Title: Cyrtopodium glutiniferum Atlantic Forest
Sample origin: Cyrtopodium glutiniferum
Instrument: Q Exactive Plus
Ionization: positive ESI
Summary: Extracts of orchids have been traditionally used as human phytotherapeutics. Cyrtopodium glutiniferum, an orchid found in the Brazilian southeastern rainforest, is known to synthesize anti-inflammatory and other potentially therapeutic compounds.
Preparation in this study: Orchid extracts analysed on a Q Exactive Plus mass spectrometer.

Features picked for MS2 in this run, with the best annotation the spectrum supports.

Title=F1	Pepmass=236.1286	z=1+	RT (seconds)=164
190.1232 : 100 = C12H16NO+ (CH2O2 lost),
119.0735 : 41 = C8H9N+•,
236.1290 : 32 = precursor,
191.1273 : 20,
178.0868 : 17 = C10H12NO2+ (C3H6O lost),
172.1124 : 13 = C12H14N+ (CH2O2 + H2O lost),
159.0656 : 11,
91.0548 : 10 = C7H7+ (C6H11NO3 lost),
194.0817 : 8 = C10H12NO3+ (C3H6 lost),
107.0500 : 7 = C7H7O+ (C6H11NO2 lost)
Interpretation: Ion C13H18NO3+, likely [M+H]+ of C13H17NO3; structure open. (p = 0.94).
Candidates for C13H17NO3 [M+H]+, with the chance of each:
- CC(=O)C(C)NC(Cc1ccccc1)C(=O)O (in silico), p=0.19
- other, p=0.81

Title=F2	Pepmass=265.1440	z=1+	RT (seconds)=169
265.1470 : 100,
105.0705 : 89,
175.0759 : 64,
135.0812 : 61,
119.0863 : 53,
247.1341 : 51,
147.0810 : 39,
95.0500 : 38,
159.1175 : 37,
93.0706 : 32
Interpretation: Unknown.

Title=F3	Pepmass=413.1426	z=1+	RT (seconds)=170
136.0623 : 100 = C5H6N5+ protonated adenine,
281.1003 : 73 = C10H13N6O4+ (C5H8O4 lost),
162.0415 : 64,
282.1039 : 15,
413.1389 : 13 = precursor,
120.0661 : 11 = C4H10NO3+,
163.0452 : 5,
234.1132 : 4,
137.0662 : 4
Interpretation: [M+H]+, C15H20N6O8, CC(O)C(NC(=O)Nc1ncnc2c1ncn2C1OC(CO)C(O)C1O)C(=O)O, N6-Threonylcarbamoyladenosine [level 2]

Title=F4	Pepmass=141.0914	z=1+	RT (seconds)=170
97.0655 : 100 = C6H9O+ (C2H4O lost),
72.0816 : 19,
98.0688 : 12,
124.0399 : 8,
96.0452 : 7,
55.0188 : 6 = C3H3O+ (C5H10O lost),
96.0815 : 6,
114.0920 : 6,
141.0914 : 5 = precursor,
124.0762 : 5
Interpretation: Ion formula C8H13O2+; adduct and structure open. (p = 0.99)

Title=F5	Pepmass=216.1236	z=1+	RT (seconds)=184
155.0708 : 100 = C8H11O3+ (C2H7NO lost),
216.1244 : 81 = precursor,
174.1133 : 78 = C8H16NO3+ (C2H2O lost),
81.0344 : 74 = C5H5O+ (C5H13NO3 lost),
173.0819 : 74 = C8H13O4+ (C2H5N lost),
156.1026 : 69 = C8H14NO2+ (C2H4O2 lost),
111.0448 : 60 = C6H7O2+ (C4H11NO2 lost),
175.0874 : 60,
129.0554 : 41 = C6H9O3+ (C4H9NO lost),
83.0500 : 40 = C5H7O+ (C5H11NO3 lost)
Interpretation: Ion formula C10H18NO4+; adduct and structure open. (p = 1.00)

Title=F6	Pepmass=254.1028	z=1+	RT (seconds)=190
176.0713 : 100 = C10H10NO2+ (C2H6O3 lost),
254.1028 : 68 = precursor,
146.0605 : 61 = C9H8NO+ (C3H8O4 lost),
218.0818 : 50 = C12H12NO3+ (2 H2O lost),
148.0763 : 30 = C9H10NO+ (C3H6O4 lost),
110.0607 : 30 = C6H8NO+ (C6H8O4 lost),
97.0292 : 26 = C5H5O2+ (C7H11NO3 lost),
236.0924 : 25 = C12H14NO4+ (H2O lost),
98.9849 : 22,
80.0504 : 20 = C5H6N+ (C7H10O5 lost)
Interpretation: Ion formula C12H16NO5+; adduct and structure open. (p = 1.00)

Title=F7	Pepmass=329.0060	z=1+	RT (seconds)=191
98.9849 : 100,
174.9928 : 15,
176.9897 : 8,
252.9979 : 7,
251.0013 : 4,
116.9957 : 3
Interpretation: No annotation.

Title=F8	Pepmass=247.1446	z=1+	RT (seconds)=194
247.1450 : 100 = precursor,
141.1026 : 38 = C7H13N2O+ (C7H6O lost),
229.1343 : 37 = C14H17N2O+ (H2O lost),
107.0497 : 35 = C7H7O+ (C7H12N2O lost),
230.1394 : 27,
70.0660 : 22 = C4H8N+ (C10H11NO2 lost),
127.0395 : 20,
85.0655 : 16 = C5H9O+ (C9H10N2O lost),
69.0345 : 15 = C4H5O+ (C10H14N2O lost),
112.0766 : 12 = C6H10NO+ (C8H9NO lost)
Interpretation: Ion formula C14H19N2O2+; adduct and structure open. (p = 0.93)

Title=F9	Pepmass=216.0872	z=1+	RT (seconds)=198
110.0607 : 100 = C6H8NO+ (C3H6O4 lost),
107.0499 : 91 = C7H7O+ (C2H7NO4 lost),
170.0819 : 36 = C8H12NO3+ (CH2O2 lost),
84.0816 : 31 = C5H10N+ (C4H4O5 lost),
128.0712 : 21 = C6H10NO2+ (C3H4O3 lost),
174.1133 : 16,
81.0344 : 14 = C5H5O+ (C4H9NO4 lost),
156.1025 : 14,
155.0708 : 12 = C8H11O3+ (CH3NO2 lost),
173.0820 : 11 = C8H13O4+ (HNCO lost)
Interpretation: Ion C9H14NO5+, likely [M+H]+ of C9H13NO5; structure open. (p = 0.85)

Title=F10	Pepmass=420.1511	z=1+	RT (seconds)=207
107.0498 : 100 = C7H7O+,
161.0602 : 51 = C10H9O2+,
195.0661 : 51 = C10H11O4+,
205.0502 : 49 = C11H9O4+,
241.0717 : 33 = C11H13O6+ (C6H13NO5 lost),
223.0604 : 32 = C11H11O5+ (C6H15NO6 lost),
133.0654 : 26 = C9H9O+,
153.0661 : 18,
177.0555 : 16 = C10H9O3+,
162.0635 : 5
Interpretation: Ion C17H26NO11+, likely [M+NH4]+ of C17H22O11; structure open. (p = 1.00)

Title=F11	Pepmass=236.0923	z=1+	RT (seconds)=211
107.0499 : 100 = C7H7O+ (C5H7NO3 lost),
236.0919 : 16 = precursor,
108.0530 : 11,
159.0659 : 9 = C7H11O4+ (C5H3N lost),
142.0505 : 9 = C6H8NO3+ (C6H6O lost),
194.0818 : 8 = C10H12NO3+ (C2H2O lost),
130.0505 : 8 = C5H8NO3+ (C7H6O lost),
114.0555 : 7 = C5H8NO2+ (C7H6O2 lost),
84.0452 : 7 = C4H6NO+ (C8H8O3 lost),
219.1140 : 6
Interpretation: Ion formula C12H14NO4+; adduct and structure open. (p = 1.00)

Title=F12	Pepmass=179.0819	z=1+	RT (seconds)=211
134.0606 : 100 = C8H8NO+ (CH3NO lost),
162.0555 : 30 = C9H8NO2+ (NH3 lost),
106.0659 : 29 = C7H8N+ (C2H3NO2 lost),
136.0762 : 23 = C8H10NO+ (HNCO lost),
161.0715 : 21 = C9H9N2O+ (H2O lost),
85.0292 : 18 = C4H5O2+ (C5H6N2 lost),
118.0658 : 16 = C8H8N+ (CH3NO2 lost),
179.0819 : 13 = precursor,
135.0641 : 13,
134.0969 : 12
Interpretation: Ion formula C9H11N2O2+; adduct and structure open. (p = 1.00)

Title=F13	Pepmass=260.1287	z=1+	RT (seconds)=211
123.0447 : 100 = C7H7O2+ (C8H11NO lost),
121.0654 : 74 = C8H9O+ (C7H9NO2 lost),
137.0602 : 34 = C8H9O2+ (C7H9NO lost),
138.0918 : 31 = C8H12NO+ (C7H6O2 lost),
107.0612 : 14,
139.1236 : 13,
140.1274 : 11,
124.0481 : 8,
108.0449 : 8 = C6H6NO+ (C9H12O2 lost),
149.0238 : 8 = C8H5O3+ (C7H13N lost)
Interpretation: Ion C15H18NO3+, likely [M+H]+ of C15H17NO3; structure open. (p = 0.99).
Candidates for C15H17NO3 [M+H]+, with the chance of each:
- Norbelladine, Oc1ccc(CCNCc2ccc(O)c(O)c2)cc1, p=0.11
- other, p=0.89

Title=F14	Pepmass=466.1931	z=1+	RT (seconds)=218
85.0292 : 100 = C4H5O2+,
125.0603 : 94 = C7H9O2+,
145.0500 : 47 = C6H9O4+,
97.0293 : 26 = C5H5O2+,
107.0500 : 25 = C7H7O+,
127.0394 : 24 = C6H7O3+,
163.0604 : 15 = C6H11O5+,
325.1143 : 14 = C12H21O10+ (C7H11NO2 lost),
69.0344 : 6 = C4H5O+,
91.0397 : 5 = C3H7O3+
Interpretation: Ion C19H32NO12+, likely [M+NH4]+ of C19H28O12; structure open. (p = 0.99)

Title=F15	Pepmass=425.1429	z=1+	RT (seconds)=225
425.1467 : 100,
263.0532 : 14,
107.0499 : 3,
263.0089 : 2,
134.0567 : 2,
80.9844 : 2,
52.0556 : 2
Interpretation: No confident match or formula.

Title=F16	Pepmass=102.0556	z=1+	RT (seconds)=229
102.0557 : 100 = precursor,
60.0453 : 70 = C2H6NO+ (C2H2O lost),
84.0816 : 31,
85.0292 : 31 = C4H5O2+ (NH3 lost),
56.0504 : 19 = C3H6N+ (CH2O2 lost),
74.0609 : 12 = C3H8NO+ (CO lost),
86.0972 : 10,
84.0452 : 9 = C4H6NO+ (H2O lost),
87.0686 : 9,
85.0656 : 7
Interpretation: Ion formula C4H8NO2+; adduct and structure open. (p = 0.99)

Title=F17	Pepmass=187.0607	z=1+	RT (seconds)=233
81.0343 : 100 = C5H5O+ (C3H6O4 lost),
88.0222 : 31,
170.0812 : 26,
69.0343 : 26 = C4H5O+ (C4H6O4 lost),
95.0499 : 21 = C6H7O+ (C2H4O4 lost),
146.0608 : 21,
128.0712 : 19,
187.0618 : 19 = precursor,
160.0763 : 18,
80.0503 : 18
Interpretation: Ion formula C8H11O5+; adduct and structure open. (p = 0.94).
Candidates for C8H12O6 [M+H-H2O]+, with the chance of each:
- CC(=O)OC1C(O)C2COC(O2)C1O, p=0.13
- CC(=O)OC1C2OCC(O2)C(O)C1O, p=0.12
- other, p=0.75

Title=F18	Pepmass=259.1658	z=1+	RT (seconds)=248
154.0867 : 100 = C8H12NO2+ (C4H11NO2 lost),
126.0920 : 73 = C7H12NO+ (C5H11NO3 lost),
107.0498 : 57 = C7H7O+ (C5H16N2O3 lost),
84.0816 : 42 = C5H10N+ (C7H13NO4 lost),
100.0763 : 27 = C5H10NO+ (C7H13NO3 lost),
108.0816 : 26 = C7H10N+ (C5H13NO4 lost),
101.0604 : 23 = C5H9O2+ (C7H14N2O2 lost),
241.1551 : 22 = C12H21N2O3+ (H2O lost),
97.0294 : 22 = C5H5O2+ (C7H18N2O2 lost),
86.0973 : 20 = C5H12N+ (C7H11NO4 lost)
Interpretation: Ion C12H23N2O4+, likely [M+H]+ of C12H22N2O4; structure open. (p = 0.93)

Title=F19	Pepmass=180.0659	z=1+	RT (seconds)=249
108.0450 : 100 = C6H6NO+ (C3H4O2 lost),
152.0711 : 50 = C8H10NO2+ (CO lost),
134.0605 : 39 = C8H8NO+ (CH2O2 lost),
106.0658 : 22 = C7H8N+ (C2H2O3 lost),
180.0660 : 18 = precursor,
80.0503 : 10 = C5H6N+ (C4H4O3 lost),
85.0292 : 9 = C4H5O2+ (C5H5NO lost),
79.0550 : 8 = C6H7+ (C3H3NO3 lost),
109.0482 : 8,
163.0871 : 7
Interpretation: Ion formula C9H10NO3+; adduct and structure open. (p = 1.00).
Candidates, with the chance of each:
- alapyridaine, CC(C(=O)[O-])[n+]1cc(O)ccc1CO as [M+H-H2O]+, p=0.04
- 2-[2-formyl-5-(hydroxymethyl)pyrrol-1-yl]propanoic acid, CC(C(=O)O)n1c(C=O)ccc1CO as [M+H-H2O]+ (in silico), p=0.04
- CC1C(=O)OCc2ccc(C=O)n21 as [M+H]+, p=0.03
- other, p=0.89

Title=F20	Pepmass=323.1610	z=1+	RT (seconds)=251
144.0813 : 100 = C10H10N+ (C6H13NO5 lost),
323.1611 : 28 = precursor,
305.1508 : 24 = C16H21N2O4+ (H2O lost),
185.1077 : 14 = C12H13N2+ (C4H10O5 lost),
145.0849 : 13,
276.1245 : 9 = C15H18NO4+ (CH5NO lost),
156.0812 : 7 = C11H10N+ (C5H13NO5 lost),
174.0766 : 7 = C7H12NO4+ (C9H11NO lost),
278.1146 : 5,
288.1233 : 5
Interpretation: Ion C16H23N2O5+, likely [M+H]+ of C16H22N2O5; structure open. (p = 0.96).
Candidates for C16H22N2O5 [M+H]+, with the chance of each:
- OCC1OC(O)C(NCCc2c[nH]c3ccccc23)C(O)C1O (in silico), p=0.07
- NCCc1cn(C2OC(CO)C(O)C(O)C2O)c2ccccc12, p=0.06
- OCC1OC(NCCc2c[nH]c3ccccc23)C(O)C(O)C1O (in silico), p=0.03
- other, p=0.84

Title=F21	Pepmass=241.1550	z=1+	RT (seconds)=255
126.0920 : 100 = C7H12NO+ (C5H9NO2 lost),
84.0816 : 76 = C5H10N+ (C7H11NO3 lost),
93.0374 : 72,
81.0343 : 20 = C5H5O+ (C7H16N2O2 lost),
241.1560 : 18 = precursor,
224.0925 : 14,
110.0607 : 11 = C6H8NO+ (C6H13NO2 lost),
223.1085 : 9,
107.0495 : 9 = C7H7O+ (C5H14N2O2 lost),
136.0620 : 9
Interpretation: Ion formula C12H21N2O3+; adduct and structure open. (p = 0.99)

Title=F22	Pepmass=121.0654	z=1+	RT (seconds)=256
121.0656 : 100 = precursor,
93.0706 : 50 = C7H9+ (CO lost),
94.0659 : 42,
103.0550 : 40 = C8H7+ (H2O lost),
91.0550 : 29 = C7H7+ (CH2O lost),
93.0454 : 19,
79.0551 : 18 = C6H7+ (C2H2O lost),
105.0342 : 17 = C7H5O+ (CH4 lost),
105.0705 : 14,
95.0501 : 9 = C6H7O+ (C2H2 lost)
Interpretation: Ion formula C8H9O+; adduct and structure open. (p = 1.00)

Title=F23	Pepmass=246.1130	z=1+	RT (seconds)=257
107.0498 : 100 = C7H7O+ (C7H9NO2 lost),
246.1133 : 36 = precursor,
122.0607 : 36 = C7H8NO+ (C7H8O2 lost),
228.1030 : 21 = C14H14NO2+ (H2O lost),
113.0351 : 16,
108.0528 : 8,
127.0396 : 7 = C6H7O3+ (C8H9N lost),
85.0656 : 7 = C5H9O+ (C9H7NO2 lost),
229.1079 : 5,
81.0344 : 5 = C5H5O+ (C9H11NO2 lost)
Interpretation: Ion formula C14H16NO3+; adduct and structure open. (p = 1.00)

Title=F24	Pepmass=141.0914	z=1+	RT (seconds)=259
81.0707 : 100 = C6H9+ (C2H4O2 lost),
95.0863 : 64 = C7H11+ (CH2O2 lost),
97.0655 : 59 = C6H9O+ (C2H4O lost),
85.0292 : 54 = C4H5O2+ (C4H8 lost),
124.0399 : 44,
96.0451 : 36,
123.0810 : 32 = C8H11O+ (H2O lost),
141.0914 : 30 = precursor,
96.0814 : 26,
100.0764 : 22
Interpretation: Ion formula C8H13O2+; adduct and structure open. (p = 0.98).
Candidates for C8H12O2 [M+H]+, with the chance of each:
- Dimedone, CC1(C)CC(=O)CC(=O)C1, p=0.08
- Vinylcyclohexene dioxide, C1CC2OC2CC1C1CO1, p=0.06
- 1,6-dimethyl-7-oxabicyclo[4.1.0]heptan-2-one, CC12CCCC(=O)C1(C)O2, p=0.05
- other, p=0.81

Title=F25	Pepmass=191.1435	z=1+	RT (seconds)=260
133.0654 : 100 = C9H9O+ (C4H10 lost),
105.0706 : 49 = C8H9+ (C5H10O lost),
133.1017 : 47 = C10H13+ (C3H6O lost),
173.1329 : 26 = C13H17+ (H2O lost),
191.1433 : 22 = precursor,
58.0660 : 18,
164.0705 : 14,
96.0452 : 13,
146.0604 : 13,
150.0919 : 12
Interpretation: Ion formula C13H19O+; adduct and structure open. (p = 1.00)

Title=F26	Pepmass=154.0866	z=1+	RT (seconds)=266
154.0867 : 100 = precursor,
126.0555 : 99 = C6H8NO2+ (C2H4 lost),
136.0762 : 77 = C8H10NO+ (H2O lost),
80.0503 : 45 = C5H6N+ (C3H6O2 lost),
137.0713 : 43,
108.0451 : 41 = C6H6NO+ (C2H6O lost),
73.0769 : 32,
95.0499 : 25 = C6H7O+ (C2H5NO lost),
131.9748 : 23,
113.9644 : 19
Interpretation: Ion formula C8H12NO2+; adduct and structure open. (p = 0.98)

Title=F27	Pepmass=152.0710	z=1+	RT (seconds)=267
108.0450 : 100 = C6H6NO+ (C2H4O lost),
125.0714 : 90,
152.0710 : 82 = precursor,
135.0919 : 37,
126.0554 : 35 = C6H8NO2+ (C2H2 lost),
135.0557 : 28,
134.0605 : 24 = C8H8NO+ (H2O lost),
107.0610 : 23,
110.0606 : 16 = C6H8NO+ (C2H2O lost),
59.0739 : 15
Interpretation: Ion formula C8H10NO2+; adduct and structure open. (p = 0.99)

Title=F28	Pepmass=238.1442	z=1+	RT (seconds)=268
107.0498 : 100 = C7H7O+ (C6H13NO2 lost),
86.0972 : 53 = C5H12N+ (C8H8O3 lost),
132.1025 : 52 = C6H14NO2+ (C7H6O lost),
89.0605 : 24,
220.0977 : 11,
133.0864 : 10,
108.0529 : 9,
86.0609 : 9 = C4H8NO+ (C9H12O2 lost),
179.1194 : 6,
84.0815 : 5 = C5H10N+ (C8H10O3 lost)
Interpretation: Ion C13H20NO3+, likely [M+H]+ of C13H19NO3; structure open. Class: Carboxylic acids and derivatives. (p = 0.97)

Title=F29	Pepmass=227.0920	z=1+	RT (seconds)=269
167.0706 : 100 = C9H11O3+ (C2H4O2 lost),
100.1128 : 67,
71.0500 : 43 = C4H7O+ (C7H8O4 lost),
191.1198 : 29,
113.0605 : 27 = C6H9O2+ (C5H6O3 lost),
149.1077 : 26,
177.0552 : 24 = C10H9O3+ (CH6O2 lost),
95.0500 : 23 = C6H7O+ (C5H8O4 lost),
209.1307 : 23,
109.0654 : 22 = C7H9O+ (C4H6O4 lost)
Interpretation: Ion C11H15O5+, likely [M+H]+ of C11H14O5; structure open. (p = 0.97)

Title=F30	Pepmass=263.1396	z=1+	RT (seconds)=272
70.0660 : 100 = C4H8N+ (C10H11NO3 lost),
121.0654 : 52 = C8H9O+ (C6H10N2O2 lost),
140.1074 : 37 = C8H14NO+ (C6H5NO2 lost),
263.1395 : 24 = precursor,
107.0498 : 19 = C7H7O+ (C7H12N2O2 lost),
157.1340 : 15,
71.0693 : 4,
141.1105 : 3
Interpretation: Ion formula C14H19N2O3+; adduct and structure open. (p = 0.99)

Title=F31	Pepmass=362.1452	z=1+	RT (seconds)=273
123.0447 : 100 = C7H7O2+,
137.0601 : 32 = C8H9O2+,
183.1026 : 22 = C10H15O3+ (C5H9NO6 lost),
187.0610 : 16 = C8H11O5+ (C7H13NO4 lost),
205.0709 : 14 = C8H13O6+ (C7H11NO3 lost),
85.0291 : 14 = C4H5O2+,
133.0651 : 14 = C9H9O+,
127.0394 : 11 = C6H7O3+,
109.0288 : 9 = C6H5O2+,
124.0477 : 8
Interpretation: Ion C15H24NO9+, likely [M+NH4]+ of C15H20O9; structure open. Class: Organooxygen compounds. (p = 0.99)

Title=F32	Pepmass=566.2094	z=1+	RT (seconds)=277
107.0498 : 100 = C7H7O+,
101.0240 : 71 = C4H5O3+,
263.0767 : 52 = C10H15O8+,
85.0291 : 46 = C4H5O2+,
127.0396 : 33 = C6H7O3+,
119.0344 : 31 = C4H7O4+,
145.0497 : 20 = C6H9O4+,
97.0293 : 20 = C5H5O2+,
227.0554 : 10 = C10H11O6+,
245.0673 : 9 = C10H13O7+
Interpretation: Ion C23H36NO15+, likely [M+NH4]+ of C23H32O15; structure open. Class: Saccharolipids. (p = 0.97)

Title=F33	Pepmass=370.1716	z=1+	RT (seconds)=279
145.0863 : 100 = C7H13O3+,
131.0708 : 33 = C6H11O3+,
191.0927 : 28 = C8H15O5+ (C6H13NO5 lost),
70.0658 : 16,
353.1577 : 14,
173.0814 : 11 = C8H13O4+ (C6H15NO6 lost),
335.1468 : 8,
113.0602 : 7 = C6H9O2+,
107.0495 : 7 = C7H7O+,
71.0501 : 6 = C4H7O+
Interpretation: Ion C14H28NO10+, likely [M+NH4]+ of C14H24O10; structure open. (p = 0.94)

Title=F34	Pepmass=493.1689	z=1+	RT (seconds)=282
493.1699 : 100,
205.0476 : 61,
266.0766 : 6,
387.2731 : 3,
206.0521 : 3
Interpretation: No confident match or formula.

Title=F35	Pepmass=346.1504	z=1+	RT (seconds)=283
107.0498 : 100 = C7H7O+,
108.0529 : 11,
196.0640 : 9,
329.1136 : 5,
86.0970 : 5
Interpretation: Ion C15H24NO8+, likely [M+NH4]+ of C15H20O8; structure open. (p = 0.98)

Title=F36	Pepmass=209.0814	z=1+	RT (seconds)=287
149.0603 : 100 = C9H9O2+ (C2H4O2 lost),
192.1021 : 95,
121.0654 : 92 = C8H9O+ (C3H4O3 lost),
106.0419 : 64 = C7H6O+•,
192.0656 : 60,
177.0551 : 52 = C10H9O3+ (CH4O lost),
164.1072 : 51,
164.0708 : 49,
91.0549 : 40 = C7H7+ (C4H6O4 lost),
93.0343 : 33 = C6H5O+ (C5H8O3 lost)
Interpretation: Ion formula C11H13O4+; adduct and structure open. (p = 0.99)

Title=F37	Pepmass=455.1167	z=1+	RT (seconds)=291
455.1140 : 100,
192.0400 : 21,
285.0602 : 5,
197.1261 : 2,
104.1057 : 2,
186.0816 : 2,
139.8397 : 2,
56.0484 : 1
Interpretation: Unknown.

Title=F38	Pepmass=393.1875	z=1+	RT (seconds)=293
138.0553 : 100 = C7H8NO2+,
126.0555 : 42 = C6H8NO2+,
168.0659 : 31 = C8H10NO3+,
84.0451 : 26 = C4H6NO+,
375.1773 : 25 = C16H27N2O8+ (H2O lost),
144.0659 : 18 = C6H10NO3+,
190.1079 : 17 = C8H16NO4+,
144.1022 : 17 = C7H14NO2+,
186.0768 : 17 = C8H12NO4+,
96.0450 : 11 = C5H6NO+
Interpretation: Ion C16H29N2O9+, likely [M+H]+ of C16H28N2O9; structure open. (p = 0.99).
Candidates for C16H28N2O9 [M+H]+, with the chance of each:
- CC(=O)NC1C(O)OC(CO)C(O)C1OC(C)C(=O)NC(C(=O)O)C(C)C (in silico), p=0.10
- CC(=O)NC(C=O)C(OC(C)C(=O)NC(C(=O)O)C(C)C)C(O)C(O)CO (in silico), p=0.03
- other, p=0.87
